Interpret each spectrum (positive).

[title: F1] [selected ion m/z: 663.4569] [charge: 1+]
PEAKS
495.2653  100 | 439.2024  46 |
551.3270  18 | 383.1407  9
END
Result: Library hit: Tris(2,4-di-tert-butylphenyl)phosphate; C42H63O4P; [M+H]+; CC(C)(C)c1ccc(OP(=O)(Oc2ccc(C(C)(C)C)cc2C(C)(C)C)Oc2ccc(C(C)(C)C)cc2C(C)(C)C)c(C(C)(C)C)c1. RT 1998 s.
Assigned peaks: 551.3270 = C34H48O4P+ | 495.2653 = C30H40O4P+ | 439.2024 = C26H32O4P+ | 383.1407 = C22H24O4P+

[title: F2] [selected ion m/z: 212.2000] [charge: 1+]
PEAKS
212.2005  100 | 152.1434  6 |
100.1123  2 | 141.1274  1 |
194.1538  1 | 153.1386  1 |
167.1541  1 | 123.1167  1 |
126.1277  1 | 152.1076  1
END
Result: Ion formula C13H26NO+; adduct and structure open. RT 2710 s.
Assigned peaks: 212.2005 = precursor | 152.1434 = C10H18N+ | 141.1274 = C9H17O+ | 126.1277 = C8H16N+ | 123.1167 = C9H15+ | 100.1123 = C6H14N+

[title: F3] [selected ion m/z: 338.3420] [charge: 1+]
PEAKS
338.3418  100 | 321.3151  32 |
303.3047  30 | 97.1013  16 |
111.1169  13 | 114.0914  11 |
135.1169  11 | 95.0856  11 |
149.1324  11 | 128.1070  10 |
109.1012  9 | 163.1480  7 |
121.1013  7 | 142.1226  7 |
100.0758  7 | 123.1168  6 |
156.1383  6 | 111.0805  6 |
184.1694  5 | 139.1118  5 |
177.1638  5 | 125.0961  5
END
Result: C22H44NO+; most likely C22H43NO as [M+H]+. No structure assigned. RT 2331 s.
Assigned peaks: 338.3418 = precursor | 321.3151 = C22H41O+ | 303.3047 = C22H39+ | 184.1694 = C11H22NO+ | 177.1638 = C13H21+ | 163.1480 = C12H19+ | 156.1383 = C9H18NO+ | 149.1324 = C11H17+ | 142.1226 = C8H16NO+ | 139.1118 = C9H15O+ | 135.1169 = C10H15+ | 128.1070 = C7H14NO+ | 125.0961 = C8H13O+ | 123.1168 = C9H15+ | 121.1013 = C9H13+ | 114.0914 = C6H12NO+ | 111.1169 = C8H15+ | 111.0805 = C7H11O+ | 109.1012 = C8H13+ | 100.0758 = C5H10NO+ | 97.1013 = C7H13+ | 95.0856 = C7H11+

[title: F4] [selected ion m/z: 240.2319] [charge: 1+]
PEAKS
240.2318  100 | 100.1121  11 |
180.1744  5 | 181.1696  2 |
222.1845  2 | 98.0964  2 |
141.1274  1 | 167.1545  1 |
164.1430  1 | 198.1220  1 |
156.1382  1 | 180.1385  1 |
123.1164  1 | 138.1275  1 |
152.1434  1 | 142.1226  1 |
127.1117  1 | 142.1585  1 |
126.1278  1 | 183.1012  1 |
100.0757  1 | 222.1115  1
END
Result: Ion formula C15H30NO+; adduct and structure open. RT 2085 s.
Assigned peaks: 240.2318 = precursor | 180.1744 = C12H22N+ | 156.1382 = C9H18NO+ | 152.1434 = C10H18N+ | 142.1585 = C9H20N+ | 142.1226 = C8H16NO+ | 141.1274 = C9H17O+ | 138.1275 = C9H16N+ | 127.1117 = C8H15O+ | 126.1278 = C8H16N+ | 123.1164 = C9H15+ | 100.1121 = C6H14N+ | 100.0757 = C5H10NO+ | 98.0964 = C6H12N+

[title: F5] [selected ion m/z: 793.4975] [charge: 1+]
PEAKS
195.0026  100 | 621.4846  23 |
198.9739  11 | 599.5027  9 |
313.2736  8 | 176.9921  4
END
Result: C42H75NaO10P+; most likely C42H75O10P as [M+Na]+. No structure assigned. Likely class: Glycerophospholipids. RT 2714 s.
Assigned peaks: 313.2736 = C19H37O3+ | 195.0026 = C3H9NaO6P+ | 176.9921 = C3H7NaO5P+

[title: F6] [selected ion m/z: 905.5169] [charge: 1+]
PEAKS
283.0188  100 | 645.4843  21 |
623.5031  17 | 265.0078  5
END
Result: [M+Na]+ of PI 38:6, C47H79O13P. RT 2527 s.
Assigned peaks: 283.0188 = C6H13NaO9P+ | 265.0078 = C6H11NaO8P+

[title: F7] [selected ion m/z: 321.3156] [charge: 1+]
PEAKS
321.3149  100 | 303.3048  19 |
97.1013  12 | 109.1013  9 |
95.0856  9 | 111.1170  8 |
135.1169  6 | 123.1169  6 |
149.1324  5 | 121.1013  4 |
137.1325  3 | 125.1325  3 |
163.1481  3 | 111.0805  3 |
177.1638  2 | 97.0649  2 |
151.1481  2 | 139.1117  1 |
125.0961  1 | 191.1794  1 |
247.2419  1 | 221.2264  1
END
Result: Level 3: related to the [M+H-H2O]+ ion of Lactobacillic acid, CCCCCCC1CC1CCCCCCCCCC(=O)O, with +C3H6 (+42.0470 Da). That gives C22H41O+. RT 2219 s.
Assigned peaks: 321.3149 = precursor | 303.3048 = C22H39+ | 247.2419 = C18H31+ | 221.2264 = C16H29+ | 191.1794 = C14H23+ | 177.1638 = C13H21+ | 163.1481 = C12H19+ | 151.1481 = C11H19+ | 149.1324 = C11H17+ | 139.1117 = C9H15O+ | 137.1325 = C10H17+ | 135.1169 = C10H15+ | 125.1325 = C9H17+ | 125.0961 = C8H13O+ | 123.1169 = C9H15+ | 121.1013 = C9H13+ | 111.1170 = C8H15+ | 111.0805 = C7H11O+ | 109.1013 = C8H13+ | 97.1013 = C7H13+ | 97.0649 = C6H9O+ | 95.0856 = C7H11+

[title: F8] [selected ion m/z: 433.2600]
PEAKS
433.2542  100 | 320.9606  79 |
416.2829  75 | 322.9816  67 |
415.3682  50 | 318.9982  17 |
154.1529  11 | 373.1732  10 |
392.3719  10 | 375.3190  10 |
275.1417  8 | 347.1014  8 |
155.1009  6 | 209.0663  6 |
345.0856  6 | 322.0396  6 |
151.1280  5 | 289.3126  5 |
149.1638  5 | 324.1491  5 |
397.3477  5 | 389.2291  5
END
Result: Unknown. RT 1961 s.

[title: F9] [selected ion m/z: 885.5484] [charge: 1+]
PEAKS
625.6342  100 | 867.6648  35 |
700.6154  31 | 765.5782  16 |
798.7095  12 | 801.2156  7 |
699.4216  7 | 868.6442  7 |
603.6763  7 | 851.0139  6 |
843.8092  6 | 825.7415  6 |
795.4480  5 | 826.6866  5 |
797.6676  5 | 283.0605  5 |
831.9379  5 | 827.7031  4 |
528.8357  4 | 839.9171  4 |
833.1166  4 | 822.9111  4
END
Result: Unassigned. RT 2669 s.

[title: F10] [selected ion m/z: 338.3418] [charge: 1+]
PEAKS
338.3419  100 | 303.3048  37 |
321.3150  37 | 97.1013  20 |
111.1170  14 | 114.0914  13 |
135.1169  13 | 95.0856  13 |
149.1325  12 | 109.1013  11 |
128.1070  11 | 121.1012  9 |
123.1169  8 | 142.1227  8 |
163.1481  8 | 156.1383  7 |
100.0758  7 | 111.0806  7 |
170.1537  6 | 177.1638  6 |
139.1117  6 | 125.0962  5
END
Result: C22H44NO+; most likely C22H43NO as [M+H]+. No structure assigned. RT 2265 s.
Assigned peaks: 338.3419 = precursor | 321.3150 = C22H41O+ | 303.3048 = C22H39+ | 177.1638 = C13H21+ | 170.1537 = C10H20NO+ | 163.1481 = C12H19+ | 156.1383 = C9H18NO+ | 149.1325 = C11H17+ | 142.1227 = C8H16NO+ | 139.1117 = C9H15O+ | 135.1169 = C10H15+ | 128.1070 = C7H14NO+ | 125.0962 = C8H13O+ | 123.1169 = C9H15+ | 121.1012 = C9H13+ | 114.0914 = C6H12NO+ | 111.1170 = C8H15+ | 111.0806 = C7H11O+ | 109.1013 = C8H13+ | 100.0758 = C5H10NO+ | 97.1013 = C7H13+ | 95.0856 = C7H11+

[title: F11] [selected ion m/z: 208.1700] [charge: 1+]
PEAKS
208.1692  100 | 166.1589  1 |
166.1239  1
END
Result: Ion formula C13H22NO+; adduct and structure open. RT 2141 s.
Assigned peaks: 208.1692 = precursor | 166.1589 = C11H20N+

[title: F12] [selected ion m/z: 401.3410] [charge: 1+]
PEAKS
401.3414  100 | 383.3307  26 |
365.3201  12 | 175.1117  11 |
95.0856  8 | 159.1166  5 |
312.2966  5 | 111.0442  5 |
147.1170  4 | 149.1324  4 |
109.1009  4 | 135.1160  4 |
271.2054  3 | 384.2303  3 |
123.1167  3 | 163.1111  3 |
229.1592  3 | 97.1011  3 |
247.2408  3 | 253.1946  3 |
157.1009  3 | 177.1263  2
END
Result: Ion formula C27H45O2+; adduct and structure open. RT 2143 s.
Assigned peaks: 401.3414 = precursor | 383.3307 = C27H43O+ | 365.3201 = C27H41+ | 271.2054 = C19H27O+ | 247.2408 = C18H31+ | 229.1592 = C16H21O+ | 177.1263 = C12H17O+ | 175.1117 = C12H15O+ | 163.1111 = C11H15O+ | 159.1166 = C12H15+ | 157.1009 = C12H13+ | 149.1324 = C11H17+ | 147.1170 = C11H15+ | 135.1160 = C10H15+ | 123.1167 = C9H15+ | 111.0442 = C6H7O2+ | 109.1009 = C8H13+ | 97.1011 = C7H13+ | 95.0856 = C7H11+

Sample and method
Organism or sample type: Mus musculus; MERS coronavirus
MS platform: LTQ Orbitrap Velos
Treatment: icMERS-CoV MA1 infection, 5x10^4 pfu
Material: lung
Dose: 5x10^4 pfu
Time: day 7
Method: lipidomics LC-MS/MS positive mode, LTQ Orbitrap Velos, HSS T3
Strain: C57BL/6J-hDPP4
Data set: Mouse lung lipidome response to an icMERS coronavirus MM001
Accession: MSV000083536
